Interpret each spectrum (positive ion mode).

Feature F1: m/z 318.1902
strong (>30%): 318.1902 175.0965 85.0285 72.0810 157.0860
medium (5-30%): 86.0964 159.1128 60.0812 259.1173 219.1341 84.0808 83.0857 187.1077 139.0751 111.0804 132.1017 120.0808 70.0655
Level 3: CAR 8:1;O2 | C15H27NO6 | [M+H]+. Observed at 137 s.
Peak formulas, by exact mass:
- 60.0812 C3H10N+
- 70.0655 C4H8N+
- 72.0810 C4H10N+
- 83.0857 C6H11+
- 84.0808 C5H10N+
- 85.0285 C4H5O2+
- 86.0964 C5H12N+
- 111.0804 C7H11O+
- 120.0808 C8H10N+
- 132.1017 C6H14NO2+
- 139.0751 C8H11O2+
- 157.0860 C8H13O3+
- 175.0965 C8H15O4+
- 259.1173 C12H19O6+ loss of C3H9N
- 318.1902 C15H28NO6+ precursor

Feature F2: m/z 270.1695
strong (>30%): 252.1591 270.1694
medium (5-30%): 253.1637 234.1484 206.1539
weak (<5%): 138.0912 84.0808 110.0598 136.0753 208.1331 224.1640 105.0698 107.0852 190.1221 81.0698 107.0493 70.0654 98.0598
Ion formula C14H24NO4+; adduct and structure open. (p = 1.00). Observed at 189 s.
Peak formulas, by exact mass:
- 84.0808 C5H10N+
- 110.0598 C6H8NO+
- 136.0753 C8H10NO+
- 138.0912 C8H12NO+
- 206.1539 C13H20NO+ loss of CH2O2 + H2O
- 234.1484 C14H20NO2+ loss of 2 H2O
- 252.1591 C14H22NO3+ loss of H2O
- 270.1694 C14H24NO4+ precursor

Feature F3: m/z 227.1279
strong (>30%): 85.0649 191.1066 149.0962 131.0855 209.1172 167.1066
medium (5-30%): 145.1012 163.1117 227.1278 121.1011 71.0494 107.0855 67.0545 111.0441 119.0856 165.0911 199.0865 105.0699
Level 3: C12H18O4 | [M+H]+ | 12-hydroxyjasmonic acid or isomer | O=C(O)CC1CCC(=O)C1CC=CCCO. Belongs to Lipids and lipid-like molecules > Fatty Acyls. Observed at 152 s.
Peak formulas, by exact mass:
- 67.0545 C5H7+
- 71.0494 C4H7O+
- 85.0649 C5H9O+
- 105.0699 C8H9+
- 111.0441 C6H7O2+
- 119.0856 C9H11+
- 131.0855 C10H11+ loss of C2H8O4
- 145.1012 C11H13+ loss of CH6O4
- 149.0962 C10H13O+ loss of C2H6O3
- 163.1117 C11H15O+ loss of CH2O2 + H2O
- 165.0911 C10H13O2+ loss of C2H6O2
- 167.1066 C10H15O2+ loss of C2H4O2
- 191.1066 C12H15O2+ loss of 2 H2O
- 209.1172 C12H17O3+ loss of H2O
- 227.1278 C12H19O4+ precursor

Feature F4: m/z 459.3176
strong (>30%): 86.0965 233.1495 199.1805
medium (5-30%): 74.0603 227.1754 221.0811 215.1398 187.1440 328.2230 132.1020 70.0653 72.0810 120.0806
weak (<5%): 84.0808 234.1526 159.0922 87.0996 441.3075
Likely formula C22H42N4O6 ([M+H]+, ion C22H43N4O6+). Likely class: Polypeptides. (p = 0.98). Observed at 197 s.
Peak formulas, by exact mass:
- 70.0653 C4H8N+
- 72.0810 C4H10N+
- 74.0603 C3H8NO+
- 84.0808 C5H10N+
- 86.0965 C5H12N+
- 120.0806 C8H10N+
- 132.1020 C6H14NO2+
- 187.1440 C9H19N2O2+
- 199.1805 C11H23N2O+
- 215.1398 C10H19N2O3+
- 221.0811 C12H13O4+
- 227.1754 C12H23N2O2+
- 233.1495 C10H21N2O4+
- 328.2230 C16H30N3O4+

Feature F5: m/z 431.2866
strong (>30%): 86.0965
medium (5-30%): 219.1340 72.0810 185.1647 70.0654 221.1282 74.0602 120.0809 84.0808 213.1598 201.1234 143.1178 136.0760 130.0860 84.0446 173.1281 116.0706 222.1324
Likely formula C20H38N4O6 ([M+H]+, ion C20H39N4O6+). Likely class: Polypeptides. (p = 0.97). Observed at 150 s.
Peak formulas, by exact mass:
- 70.0654 C4H8N+
- 72.0810 C4H10N+
- 74.0602 C3H8NO+
- 84.0446 C4H6NO+
- 84.0808 C5H10N+
- 86.0965 C5H12N+
- 116.0706 C5H10NO2+
- 120.0809 C8H10N+
- 130.0860 C6H12NO2+
- 136.0760 C8H10NO+
- 143.1178 C7H15N2O+
- 173.1281 C8H17N2O2+
- 185.1647 C10H21N2O+
- 201.1234 C9H17N2O3+
- 213.1598 C11H21N2O2+
- 219.1340 C9H19N2O4+
- 221.1282 C12H17N2O2+

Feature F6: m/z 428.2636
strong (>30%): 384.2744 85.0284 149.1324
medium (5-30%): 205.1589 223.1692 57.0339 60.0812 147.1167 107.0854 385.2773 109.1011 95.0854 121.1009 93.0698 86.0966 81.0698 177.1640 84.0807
Ion formula C22H38NO7+; adduct and structure open. Another ion of the same compound would help confirm this. (p = 0.91). Observed at 227 s.
Peak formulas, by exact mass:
- 57.0339 C3H5O+
- 60.0812 C3H10N+
- 81.0698 C6H9+
- 84.0807 C5H10N+
- 85.0284 C4H5O2+
- 86.0966 C5H12N+
- 93.0698 C7H9+
- 95.0854 C7H11+
- 107.0854 C8H11+
- 109.1011 C8H13+
- 121.1009 C9H13+
- 147.1167 C11H15+
- 149.1324 C11H17+
- 177.1640 C13H21+
- 205.1589 C14H21O+
- 223.1692 C14H23O2+
- 384.2744 C21H38NO5+ loss of CO2

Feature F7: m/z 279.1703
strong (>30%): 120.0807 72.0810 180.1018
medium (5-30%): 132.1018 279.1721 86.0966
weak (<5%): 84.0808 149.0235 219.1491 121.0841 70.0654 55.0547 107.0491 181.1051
Likely formula C15H22N2O3 ([M+H]+, ion C15H23N2O3+). Likely class: Carboxylic acids and derivatives. (p = 0.85). Observed at 176 s.
Peak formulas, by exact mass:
- 72.0810 C4H10N+
- 84.0808 C5H10N+
- 86.0966 C5H12N+
- 120.0807 C8H10N+
- 132.1018 C6H14NO2+
- 149.0235 C8H5O3+
- 180.1018 C10H14NO2+ loss of C5H9NO
- 279.1721 C15H23N2O3+ precursor

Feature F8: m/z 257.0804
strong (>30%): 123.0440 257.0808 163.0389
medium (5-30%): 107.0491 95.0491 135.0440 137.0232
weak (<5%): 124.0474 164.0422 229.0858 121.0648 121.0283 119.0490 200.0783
Level 2: Dihydrodaidzein | C15H12O4 | [M+H]+ | C1Oc2cc(O)ccc2C(=O)C1c1ccc(O)cc1. (Phenylpropanoids and polyketides / Isoflavonoids). Observed at 219 s.
Peak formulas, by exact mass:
- 95.0491 C6H7O+ from *c1ccc(O)cc1
- 107.0491 C7H7O+
- 121.0283 C7H5O2+
- 121.0648 C8H9O+
- 123.0440 C7H7O2+
- 135.0440 C8H7O2+
- 137.0232 C7H5O3+
- 163.0389 C9H7O3+ from *C1COc2cc(O)ccc2C1=O
- 229.0858 C14H13O3+ loss of CO
- 257.0808 C15H13O4+ precursor

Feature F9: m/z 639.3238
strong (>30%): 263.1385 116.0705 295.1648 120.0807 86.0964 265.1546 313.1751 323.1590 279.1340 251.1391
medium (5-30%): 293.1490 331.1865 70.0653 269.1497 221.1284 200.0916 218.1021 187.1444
Likely formula C30H46N4O11 ([M+H]+, ion C30H47N4O11+). Likely class: Carboxylic acids and derivatives. (p = 0.96). Observed at 180 s.
Peak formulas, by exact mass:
- 70.0653 C4H8N+
- 86.0964 C5H12N+
- 116.0705 C5H10NO2+
- 120.0807 C8H10N+
- 187.1444 C9H19N2O2+
- 200.0916 C9H14NO4+
- 218.1021 C9H16NO5+
- 221.1284 C12H17N2O2+
- 251.1391 C13H19N2O3+
- 263.1385 C14H19N2O3+
- 265.1546 C14H21N2O3+
- 269.1497 C13H21N2O4+
- 279.1340 C14H19N2O4+
- 293.1490 C15H21N2O4+
- 295.1648 C15H23N2O4+
- 313.1751 C15H25N2O5+
- 323.1590 C16H23N2O5+
- 331.1865 C15H27N2O6+
Chance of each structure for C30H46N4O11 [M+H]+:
- CC(C)CC(NC(=O)C(NCC(=O)C(O)C(O)C(O)CO)C(C)O)C(=O)NC(Cc1ccccc1)C(=O)N1CCCC1C(=O)O (in silico), p=18%
- something else, p=82%

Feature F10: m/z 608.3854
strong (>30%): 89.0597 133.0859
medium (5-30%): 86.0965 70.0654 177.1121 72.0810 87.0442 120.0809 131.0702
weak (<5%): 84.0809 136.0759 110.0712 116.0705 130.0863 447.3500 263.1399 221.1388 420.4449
Ion formula C26H58NO14+; adduct and structure open. Likely class: Organooxygen compounds. (p = 1.00). Observed at 185 s.
Peak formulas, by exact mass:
- 87.0442 C4H7O2+
- 89.0597 C4H9O2+
- 131.0702 C6H11O3+
- 133.0859 C6H13O3+
- 177.1121 C8H17O4+

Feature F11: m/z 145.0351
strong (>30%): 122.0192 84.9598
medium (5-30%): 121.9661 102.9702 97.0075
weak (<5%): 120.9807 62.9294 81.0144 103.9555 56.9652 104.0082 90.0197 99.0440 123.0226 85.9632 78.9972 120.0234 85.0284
Unknown. Observed at 145 s.

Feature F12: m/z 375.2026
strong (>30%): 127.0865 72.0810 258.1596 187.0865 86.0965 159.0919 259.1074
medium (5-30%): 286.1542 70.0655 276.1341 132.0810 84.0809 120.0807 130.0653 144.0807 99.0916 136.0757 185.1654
Likely formula C19H26N4O4 ([M+H]+, ion C19H27N4O4+). Likely class: Polypeptides. (p = 1.00). Observed at 138 s.
Peak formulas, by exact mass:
- 70.0655 C4H8N+
- 72.0810 C4H10N+
- 84.0809 C5H10N+
- 86.0965 C5H12N+
- 99.0916 C5H11N2+
- 120.0807 C8H10N+
- 127.0865 C6H11N2O+
- 130.0653 C9H8N+
- 132.0810 C9H10N+
- 136.0757 C8H10NO+
- 144.0807 C10H10N+
- 159.0919 C10H11N2+
- 185.1654 C10H21N2O+
- 187.0865 C11H11N2O+
- 258.1596 C15H20N3O+
- 259.1074 C14H15N2O3+
- 276.1341 C14H18N3O3+ loss of C5H9NO
- 286.1542 C16H20N3O2+ loss of C3H7NO2
Chance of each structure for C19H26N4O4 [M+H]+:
- CC(NC(=O)C(Cc1c[nH]c2ccccc12)NC(=O)C(N)C(C)C)C(=O)O, p=49%
- something else, p=51%

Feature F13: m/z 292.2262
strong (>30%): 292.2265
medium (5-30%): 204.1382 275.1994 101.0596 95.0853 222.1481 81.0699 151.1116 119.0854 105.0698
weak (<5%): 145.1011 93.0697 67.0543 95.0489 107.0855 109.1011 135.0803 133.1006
Ion formula C18H30NO2+; adduct and structure open. (p = 0.96). Observed at 223 s.
Peak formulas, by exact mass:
- 67.0543 C5H7+
- 81.0699 C6H9+
- 93.0697 C7H9+
- 95.0489 C6H7O+
- 95.0853 C7H11+
- 101.0596 C5H9O2+
- 105.0698 C8H9+
- 107.0855 C8H11+
- 109.1011 C8H13+
- 119.0854 C9H11+
- 133.1006 C10H13+
- 135.0803 C9H11O+
- 145.1011 C11H13+
- 151.1116 C10H15O+
- 204.1382 C13H18NO+ loss of C5H12O
- 222.1481 C13H20NO2+ loss of C5H10
- 275.1994 C18H27O2+ loss of NH3
- 292.2265 C18H30NO2+ precursor

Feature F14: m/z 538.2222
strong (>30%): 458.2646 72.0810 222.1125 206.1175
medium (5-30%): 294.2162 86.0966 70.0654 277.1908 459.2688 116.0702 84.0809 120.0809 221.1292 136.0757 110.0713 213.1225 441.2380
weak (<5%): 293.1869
Likely formula C25H35N3O8S ([M+H]+, ion C25H36N3O8S+). (p = 0.92). Observed at 158 s.
Peak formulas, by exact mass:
- 70.0654 C4H8N+
- 72.0810 C4H10N+
- 84.0809 C5H10N+
- 86.0966 C5H12N+
- 110.0713 C5H8N3+
- 116.0702 C5H10NO2+
- 120.0809 C8H10N+
- 136.0757 C8H10NO+
- 206.1175 C12H16NO2+
- 213.1225 C10H17N2O3+
- 221.1292 C12H17N2O2+
- 222.1125 C12H16NO3+
- 277.1908 C16H25N2O2+
- 441.2380 C25H33N2O5+ loss of H3NO3S
- 458.2646 C25H36N3O5+ loss of SO3

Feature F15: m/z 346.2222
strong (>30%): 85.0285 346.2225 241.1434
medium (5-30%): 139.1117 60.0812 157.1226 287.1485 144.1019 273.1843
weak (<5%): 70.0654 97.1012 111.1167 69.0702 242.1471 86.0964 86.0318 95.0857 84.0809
acylcarnitine; CAR 10:1;O2; C17H31NO6; [M+H]+. Observed at 185 s.
Peak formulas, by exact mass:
- 60.0812 C3H10N+
- 69.0702 C5H9+
- 70.0654 C4H8N+
- 85.0285 C4H5O2+
- 97.1012 C7H13+
- 111.1167 C8H15+
- 139.1117 C9H15O+
- 144.1019 C7H14NO2+
- 157.1226 C9H17O2+
- 241.1434 C13H21O4+
- 287.1485 C14H23O6+ loss of C3H9N
- 346.2225 C17H32NO6+ precursor

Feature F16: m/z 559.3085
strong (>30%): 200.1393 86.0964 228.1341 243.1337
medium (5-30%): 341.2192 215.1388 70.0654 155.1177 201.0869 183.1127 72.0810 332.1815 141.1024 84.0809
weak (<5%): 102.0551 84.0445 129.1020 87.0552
Likely formula C24H42N6O9 ([M+H]+, ion C24H43N6O9+). (p = 0.91). Observed at 164 s.
Peak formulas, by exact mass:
- 70.0654 C4H8N+
- 72.0810 C4H10N+
- 84.0445 C4H6NO+
- 84.0809 C5H10N+
- 86.0964 C5H12N+
- 102.0551 C4H8NO2+
- 141.1024 C7H13N2O+
- 155.1177 C8H15N2O+
- 183.1127 C9H15N2O2+
- 200.1393 C9H18N3O2+
- 201.0869 C8H13N2O4+
- 215.1388 C10H19N2O3+
- 228.1341 C10H18N3O3+
- 243.1337 C11H19N2O4+
- 332.1815 C14H26N3O6+
- 341.2192 C16H29N4O4+

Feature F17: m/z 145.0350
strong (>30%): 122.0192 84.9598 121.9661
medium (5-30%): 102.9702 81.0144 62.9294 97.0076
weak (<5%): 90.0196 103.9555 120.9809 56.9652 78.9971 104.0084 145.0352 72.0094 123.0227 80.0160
No annotation. Observed at 192 s.

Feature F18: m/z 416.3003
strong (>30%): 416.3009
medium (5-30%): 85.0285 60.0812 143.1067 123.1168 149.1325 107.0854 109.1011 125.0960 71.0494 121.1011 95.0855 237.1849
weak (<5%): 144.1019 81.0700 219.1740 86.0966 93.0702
acylcarnitine; CAR 15:1;O2; C22H41NO6; [M+H]+. The places of the oxygens and of any double bond are not determined. Observed at 214 s.
Peak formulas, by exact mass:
- 60.0812 C3H10N+
- 71.0494 C4H7O+
- 81.0700 C6H9+
- 85.0285 C4H5O2+
- 86.0966 C5H12N+
- 93.0702 C7H9+
- 95.0855 C7H11+
- 107.0854 C8H11+
- 109.1011 C8H13+
- 121.1011 C9H13+
- 123.1168 C9H15+
- 125.0960 C8H13O+
- 143.1067 C8H15O2+
- 144.1019 C7H14NO2+
- 149.1325 C11H17+
- 219.1740 C15H23O+
- 237.1849 C15H25O2+
- 416.3009 C22H42NO6+ precursor

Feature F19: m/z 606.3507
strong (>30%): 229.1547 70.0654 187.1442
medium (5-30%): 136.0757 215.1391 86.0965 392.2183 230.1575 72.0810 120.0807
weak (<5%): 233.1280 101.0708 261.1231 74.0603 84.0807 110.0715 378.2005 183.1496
Likely formula C30H47N5O8 ([M+H]+, ion C30H48N5O8+). Likely class: Polypeptides. (p = 0.98). Observed at 194 s.
Peak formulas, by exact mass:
- 70.0654 C4H8N+
- 72.0810 C4H10N+
- 86.0965 C5H12N+
- 120.0807 C8H10N+
- 136.0757 C8H10NO+
- 187.1442 C9H19N2O2+
- 215.1391 C10H19N2O3+
- 229.1547 C11H21N2O3+
- 392.2183 C20H30N3O5+

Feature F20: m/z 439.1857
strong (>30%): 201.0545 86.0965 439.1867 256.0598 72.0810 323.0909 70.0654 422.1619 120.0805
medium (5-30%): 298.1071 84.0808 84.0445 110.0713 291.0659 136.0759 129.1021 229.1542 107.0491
Ion formula probably C24H27N2O6+. (p = 0.88). Observed at 181 s.
Peak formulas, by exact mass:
- 70.0654 C4H8N+
- 72.0810 C4H10N+
- 84.0445 C4H6NO+
- 84.0808 C5H10N+
- 86.0965 C5H12N+
- 107.0491 C7H7O+
- 120.0805 C8H10N+
- 129.1021 C6H13N2O+
- 136.0759 C8H10NO+
- 201.0545 C12H9O3+
- 256.0598 C14H10NO4+
- 291.0659 C18H11O4+
- 298.1071 C17H16NO4+
- 323.0909 C19H15O5+
- 439.1867 C24H27N2O6+ precursor

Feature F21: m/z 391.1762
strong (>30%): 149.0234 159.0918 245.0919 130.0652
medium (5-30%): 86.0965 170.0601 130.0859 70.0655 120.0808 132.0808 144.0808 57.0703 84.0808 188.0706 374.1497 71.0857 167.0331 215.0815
Neutral formula C22H22N4O3 ([M+H]+); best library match H-trp-trp-oh, SMILES NC(Cc1c[nH]c2ccccc12)C(=O)NC(Cc1c[nH]c2ccccc12)C(=O)O. Class: Organic acids and derivatives / Carboxylic acids and derivatives. Observed at 198 s.
Peak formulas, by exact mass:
- 57.0703 C4H9+
- 70.0655 C4H8N+
- 71.0857 C5H11+
- 84.0808 C5H10N+
- 86.0965 C5H12N+
- 120.0808 C8H10N+
- 130.0652 C9H8N+ indolylmethyl (quinolinium)
- 130.0859 C6H12NO2+
- 132.0808 C9H10N+ from *Cc1c[nH]c2ccccc12
- 144.0808 C10H10N+
- 149.0234 C8H5O3+
- 159.0918 C10H11N2+ tryptophan immonium
- 170.0601 C11H8NO+
- 188.0706 C11H10NO2+ from *C(Cc1c[nH]c2ccccc12)C(=O)O
- 215.0815 C12H11N2O2+
- 245.0919 C13H13N2O3+
- 374.1497 C22H20N3O3+ loss of NH3

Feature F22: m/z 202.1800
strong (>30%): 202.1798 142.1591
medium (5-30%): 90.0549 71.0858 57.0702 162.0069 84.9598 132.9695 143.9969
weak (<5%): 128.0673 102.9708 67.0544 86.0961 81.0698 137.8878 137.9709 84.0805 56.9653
Likely formula C11H23NO2 ([M+H]+, ion C11H24NO2+). Likely class: Carboxylic acids and derivatives. (p = 0.94). Observed at 189 s.
Peak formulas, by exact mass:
- 57.0702 C4H9+
- 67.0544 C5H7+
- 71.0858 C5H11+
- 81.0698 C6H9+
- 84.0805 C5H10N+
- 86.0961 C5H12N+
- 90.0549 C3H8NO2+
- 142.1591 C9H20N+ loss of C2H4O2
- 202.1798 C11H24NO2+ precursor

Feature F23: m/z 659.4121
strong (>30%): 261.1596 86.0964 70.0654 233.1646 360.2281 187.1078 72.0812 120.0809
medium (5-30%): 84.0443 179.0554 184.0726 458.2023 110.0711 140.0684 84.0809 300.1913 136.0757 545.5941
Likely formula C34H54N6O7 ([M+H]+, ion C34H55N6O7+). Likely class: Polypeptides. (p = 0.96). Observed at 215 s.
Peak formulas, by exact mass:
- 70.0654 C4H8N+
- 72.0812 C4H10N+
- 84.0443 C4H6NO+
- 84.0809 C5H10N+
- 86.0964 C5H12N+
- 110.0711 C5H8N3+
- 120.0809 C8H10N+
- 136.0757 C8H10NO+
- 187.1078 C8H15N2O3+
- 233.1646 C14H21N2O+
- 261.1596 C15H21N2O2+
- 300.1913 C14H26N3O4+
- 360.2281 C20H30N3O3+
- 458.2023 C22H28N5O6+

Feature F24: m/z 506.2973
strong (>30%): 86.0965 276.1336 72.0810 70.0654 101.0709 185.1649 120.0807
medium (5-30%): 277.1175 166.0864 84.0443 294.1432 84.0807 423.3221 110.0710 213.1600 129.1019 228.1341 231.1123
Likely formula C25H39N5O6 ([M+H]+, ion C25H40N5O6+). Likely class: Polypeptides. (p = 0.97). Observed at 178 s.
Peak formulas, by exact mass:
- 70.0654 C4H8N+
- 72.0810 C4H10N+
- 84.0443 C4H6NO+
- 84.0807 C5H10N+
- 86.0965 C5H12N+
- 101.0709 C4H9N2O+
- 110.0710 C5H8N3+
- 120.0807 C8H10N+
- 129.1019 C6H13N2O+
- 166.0864 C9H12NO2+
- 185.1649 C10H21N2O+
- 213.1600 C11H21N2O2+
- 228.1341 C10H18N3O3+
- 231.1123 C13H15N2O2+
- 276.1336 C14H18N3O3+
- 277.1175 C14H17N2O4+
Chance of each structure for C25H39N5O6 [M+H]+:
- CCC(C)C(N)C(=O)NC(C(=O)NC(CCC(N)=O)C(=O)NC(Cc1ccccc1)C(=O)O)C(C)C (in silico), p=20%
- something else, p=80%

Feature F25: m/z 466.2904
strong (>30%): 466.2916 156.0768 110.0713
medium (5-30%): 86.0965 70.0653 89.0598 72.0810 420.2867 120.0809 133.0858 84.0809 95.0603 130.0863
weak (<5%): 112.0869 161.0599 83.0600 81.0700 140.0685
Ion formula probably C24H40N3O6+. (p = 0.53). Observed at 209 s.
Peak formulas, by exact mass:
- 70.0653 C4H8N+
- 72.0810 C4H10N+
- 84.0809 C5H10N+
- 86.0965 C5H12N+
- 95.0603 C5H7N2+
- 110.0713 C5H8N3+
- 112.0869 C5H10N3+
- 120.0809 C8H10N+
- 130.0863 C6H12NO2+
- 156.0768 C6H10N3O2+
- 420.2867 C23H38N3O4+ loss of CH2O2
- 466.2916 C24H40N3O6+ precursor

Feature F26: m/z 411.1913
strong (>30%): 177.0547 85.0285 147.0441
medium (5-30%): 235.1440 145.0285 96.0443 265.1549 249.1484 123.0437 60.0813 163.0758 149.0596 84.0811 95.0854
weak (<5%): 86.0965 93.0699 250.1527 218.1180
Likely formula C23H26N2O5 ([M+H]+, ion C23H27N2O5+). Likely class: Cinnamic acids and derivatives. (p = 0.96). Observed at 229 s.
Peak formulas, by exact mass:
- 60.0813 C3H10N+
- 84.0811 C5H10N+
- 85.0285 C4H5O2+
- 86.0965 C5H12N+
- 95.0854 C7H11+
- 96.0443 C5H6NO+
- 123.0437 C7H7O2+
- 145.0285 C9H5O2+
- 147.0441 C9H7O2+
- 149.0596 C9H9O2+
- 163.0758 C10H11O2+
- 177.0547 C10H9O3+
- 235.1440 C13H19N2O2+
- 249.1484 C15H21O3+
- 265.1549 C14H21N2O3+
Chance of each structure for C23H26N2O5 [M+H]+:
- COc1cc(C=CC(=O)NCCCCNC(=O)C=Cc2ccc(O)cc2)ccc1O, p=46%
- Coumaroyl feruloylputrescine, COc1cc(C=CC(=O)N(CCCCN)C(=O)C=Cc2ccc(O)cc2)ccc1O, p=7%
- something else, p=47%

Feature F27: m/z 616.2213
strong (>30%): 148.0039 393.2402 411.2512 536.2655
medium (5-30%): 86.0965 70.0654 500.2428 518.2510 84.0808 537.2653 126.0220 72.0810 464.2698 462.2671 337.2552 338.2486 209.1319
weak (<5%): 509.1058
Likely formula C26H43NO10S2 ([M+Na]+, ion C26H43NNaO10S2+). Likely class: Steroids and steroid derivatives. (p = 0.96). Observed at 225 s.
Peak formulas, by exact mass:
- 70.0654 C4H8N+
- 72.0810 C4H10N+
- 84.0808 C5H10N+
- 86.0965 C5H12N+
- 126.0220 C2H8NO3S+
- 148.0039 C2H7NNaO3S+
- 209.1319 C16H17+
- 337.2552 C21H37OS+
- 411.2512 C24H36NaO4+
- 536.2655 C26H43NNaO7S+ loss of SO3
- 537.2653 C26H42NaO10+ loss of HNS2
Chance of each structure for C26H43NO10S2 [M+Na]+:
- CC(CCC(=O)NCCS(=O)(=O)O)C1CCC2C3C(=O)CC4CC(OS(=O)(=O)O)CCC4(C)C3CC(O)C12C (in silico), p=7%
- CC(CCC(=O)NCCS(=O)(=O)O)C1CCC2C3C(OS(=O)(=O)O)CC4CC(=O)CCC4(C)C3CC(O)C12C (in silico), p=4%
- something else, p=89%

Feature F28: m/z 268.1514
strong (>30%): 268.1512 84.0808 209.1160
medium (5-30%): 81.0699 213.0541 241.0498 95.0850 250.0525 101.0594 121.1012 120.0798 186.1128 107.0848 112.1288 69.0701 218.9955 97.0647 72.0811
Likely formula C12H23NO4 ([M+Na]+, ion C12H23NNaO4+). Another ion of the same compound would help confirm this. (p = 0.93). Observed at 201 s.
Peak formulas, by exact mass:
- 69.0701 C5H9+
- 72.0811 C4H10N+
- 81.0699 C6H9+
- 84.0808 C5H10N+
- 95.0850 C7H11+
- 97.0647 C6H9O+
- 101.0594 C5H9O2+
- 107.0848 C8H11+
- 121.1012 C9H13+
- 186.1128 C9H16NO3+ loss of C3H7NaO
- 268.1512 C12H23NNaO4+ precursor

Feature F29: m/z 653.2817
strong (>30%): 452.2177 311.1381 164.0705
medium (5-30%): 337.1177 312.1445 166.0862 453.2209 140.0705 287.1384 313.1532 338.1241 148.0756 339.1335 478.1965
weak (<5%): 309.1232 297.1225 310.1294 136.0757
Formula only (level 4): C36H39F3N2O6, [M+H]+. Observed at 176 s.
Peak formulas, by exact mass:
- 140.0705 C7H10NO2+
- 148.0756 C9H10NO+
- 164.0705 C9H10NO2+
- 166.0862 C9H12NO2+
- 287.1384 C16H19N2O3+
- 311.1381 C18H19N2O3+
- 312.1445 C15H22NO6+
- 313.1532 C16H20F3N2O+
- 337.1177 C19H17N2O4+
- 339.1335 C19H19N2O4+

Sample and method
Source: Mus musculus
Acquired on: Q Exactive
Study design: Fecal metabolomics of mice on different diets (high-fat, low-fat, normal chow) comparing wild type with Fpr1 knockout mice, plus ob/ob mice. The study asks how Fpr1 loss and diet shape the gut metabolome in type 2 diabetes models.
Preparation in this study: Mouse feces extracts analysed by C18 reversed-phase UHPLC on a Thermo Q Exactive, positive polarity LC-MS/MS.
Sample metadata: genotype: wild type; material: feces; medium: normal chow diet
Study: SEED - Fpr1
